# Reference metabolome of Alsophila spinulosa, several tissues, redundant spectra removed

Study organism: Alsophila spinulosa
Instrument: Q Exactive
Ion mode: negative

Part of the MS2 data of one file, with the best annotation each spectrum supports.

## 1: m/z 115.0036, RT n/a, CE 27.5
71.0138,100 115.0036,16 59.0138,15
Ion C4H3O4-, likely [M-H]- of C4H4O4; structure open.
Peak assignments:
- 59.0138 C2H3O2-
- 71.0138 C3H3O2-
- 115.0036 C4H3O4- precursor
Ranked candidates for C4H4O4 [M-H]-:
- 31% Fumaric acid, O=C(O)C=CC(=O)O
- 11% 3-hydroxy-4-oxobut-2-enoic acid, O=CC(O)=CC(=O)O
- 58% not listed

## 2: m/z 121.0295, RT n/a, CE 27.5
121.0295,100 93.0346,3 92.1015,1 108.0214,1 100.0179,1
Ion C7H5O2-, likely [M-H]- of C7H6O2; structure open.
Peak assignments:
- 93.0346 C6H5O-
- 108.0214 C6H4O2-•
- 121.0295 C7H5O2- precursor
Ranked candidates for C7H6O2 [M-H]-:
- 30% 2-Hydroxybenzaldehyde, O=Cc1ccccc1O
- 11% 3-Hydroxybenzaldehyde, O=Cc1cccc(O)c1
- 59% not listed

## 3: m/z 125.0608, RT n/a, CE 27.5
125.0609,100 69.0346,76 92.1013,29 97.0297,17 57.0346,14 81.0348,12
Ion C7H9O2-, likely [M-H]- of C7H10O2; structure open.
Peak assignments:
- 57.0346 C3H5O-
- 69.0346 C4H5O-
- 81.0348 C5H5O-
- 97.0297 C5H5O2-
- 125.0609 C7H9O2- precursor

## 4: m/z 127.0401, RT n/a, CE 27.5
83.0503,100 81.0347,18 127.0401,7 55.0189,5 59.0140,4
Composition C6H7O3-; not identified further.
Peak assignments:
- 55.0189 C3H3O-
- 59.0140 C2H3O2-
- 81.0347 C5H5O-
- 83.0503 C5H7O-
- 127.0401 C6H7O3- precursor

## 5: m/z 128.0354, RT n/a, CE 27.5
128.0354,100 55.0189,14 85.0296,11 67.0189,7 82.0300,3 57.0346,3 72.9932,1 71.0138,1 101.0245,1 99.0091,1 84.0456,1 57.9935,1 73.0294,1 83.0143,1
Composition C5H6NO3-; not identified further.
Peak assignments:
- 55.0189 C3H3O-
- 57.0346 C3H5O-
- 57.9935 CNO2-
- 67.0189 C4H3O-
- 71.0138 C3H3O2-
- 72.9932 C2HO3-
- 73.0294 C3H5O2-
- 82.0300 C4H4NO-
- 83.0143 C4H3O2-
- 84.0456 C4H6NO-
- 85.0296 C4H5O2-
- 99.0091 C4H3O3-
- 101.0245 C4H5O3-
- 128.0354 C5H6NO3- precursor

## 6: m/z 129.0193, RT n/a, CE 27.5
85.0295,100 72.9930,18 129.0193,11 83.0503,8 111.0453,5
Composition C5H5O4-; not identified further.
Peak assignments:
- 72.9930 C2HO3-
- 85.0295 C4H5O2-
- 129.0193 C5H5O4- precursor

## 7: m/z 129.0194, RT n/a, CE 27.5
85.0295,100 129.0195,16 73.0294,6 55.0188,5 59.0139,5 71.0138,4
Composition C5H5O4-; not identified further.
Peak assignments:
- 55.0188 C3H3O-
- 59.0139 C2H3O2-
- 71.0138 C3H3O2-
- 73.0294 C3H5O2-
- 85.0295 C4H5O2-
- 129.0195 C5H5O4- precursor

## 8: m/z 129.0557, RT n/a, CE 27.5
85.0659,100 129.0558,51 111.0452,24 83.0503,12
Composition C6H9O3-; not identified further.
Peak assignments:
- 83.0503 C5H7O-
- 85.0659 C5H9O-
- 111.0452 C6H7O2-
- 129.0558 C6H9O3- precursor
